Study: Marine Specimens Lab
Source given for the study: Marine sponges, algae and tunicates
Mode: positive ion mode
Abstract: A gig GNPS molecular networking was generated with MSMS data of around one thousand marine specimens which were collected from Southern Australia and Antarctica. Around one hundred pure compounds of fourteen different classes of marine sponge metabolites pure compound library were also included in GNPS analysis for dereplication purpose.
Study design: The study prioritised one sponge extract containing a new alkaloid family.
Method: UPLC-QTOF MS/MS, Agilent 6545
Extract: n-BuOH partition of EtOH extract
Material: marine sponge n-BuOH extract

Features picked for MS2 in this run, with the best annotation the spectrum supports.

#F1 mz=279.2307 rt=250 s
55.0180 (int. 100) [C3H3O+]
55.0538 (int. 65) [C4H7+]
56.0206 (int. 14)
56.0574 (int. 19)
57.0344 (int. 23) [C3H5O+]
57.0723 (int. 28)
58.0341 (int. 15)
58.0710 (int. 10)
60.0831 (int. 8)
67.0542 (int. 63) [C5H7+]
69.0697 (int. 45) [C5H9+]
77.0392 (int. 11) [C6H5+]
79.0536 (int. 39) [C6H7+]
80.0567 (int. 9)
81.0715 (int. 38)
83.0854 (int. 13) [C6H11+]
84.0848 (int. 8)
91.0532 (int. 7) [C7H7+]
93.0727 (int. 16)
95.0846 (int. 21) [C7H11+]
97.0638 (int. 15) [C6H9O+]
105.0664 (int. 13)
109.0623 (int. 7)
121.0754 (int. 8)
146.0606 (int. 7)
147.1157 (int. 6) [C11H15+]
168.1402 (int. 8)
185.0682 (int. 7)
Annotation: Ion formula C18H31O2+; adduct and structure open. Estimated probability 1.00.

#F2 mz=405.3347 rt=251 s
55.0165 (int. 28) [C3H3O+]
55.0539 (int. 100) [C4H7+]
57.0691 (int. 80) [C4H9+]
67.0538 (int. 67) [C5H7+]
69.0687 (int. 41) [C5H9+]
70.0724 (int. 15)
71.0853 (int. 31) [C5H11+]
79.0539 (int. 29) [C6H7+]
81.0348 (int. 13) [C5H5O+]
81.0694 (int. 46) [C6H9+]
83.0850 (int. 36) [C6H11+]
93.0703 (int. 40) [C7H9+]
95.0487 (int. 10) [C6H7O+]
95.0848 (int. 84) [C7H11+]
96.0839 (int. 11)
97.1038 (int. 13)
105.0701 (int. 11) [C8H9+]
107.0493 (int. 19) [C7H7O+]
107.0832 (int. 18)
109.0284 (int. 14) [C6H5O2+]
109.1016 (int. 10) [C8H13+]
119.0863 (int. 19) [C9H11+]
120.0525 (int. 9)
121.1007 (int. 11) [C9H13+]
131.0850 (int. 25) [C10H11+]
134.1046 (int. 12)
135.1192 (int. 12)
145.1026 (int. 17)
Annotation: Ion formula C26H45O3+; adduct and structure open. Estimated probability 0.97.

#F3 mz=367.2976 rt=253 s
55.0543 (int. 100) [C4H7+]
56.0589 (int. 10)
57.0343 (int. 9) [C3H5O+]
57.0690 (int. 10) [C4H9+]
67.0545 (int. 12) [C5H7+]
69.0707 (int. 49) [C5H9+]
79.0536 (int. 15) [C6H7+]
81.0700 (int. 44) [C6H9+]
91.0543 (int. 19) [C7H7+]
93.0713 (int. 11) [C7H9+]
95.0844 (int. 18) [C7H11+]
97.1010 (int. 52) [C7H13+]
105.0677 (int. 28)
107.0855 (int. 9) [C8H11+]
119.0865 (int. 26) [C9H11+]
121.1026 (int. 10)
123.1168 (int. 16) [C9H15+]
133.1047 (int. 10)
144.0942 (int. 10)
149.1273 (int. 15)
155.0878 (int. 9)
157.0998 (int. 13) [C12H13+]
159.1142 (int. 10)
171.1140 (int. 10)
175.1348 (int. 10)
184.1139 (int. 11)
199.1472 (int. 10) [C15H19+]
213.1605 (int. 20)
Annotation: Ion formula C26H39O+; adduct and structure open. This ion alone may not settle the call. Estimated probability 0.92.
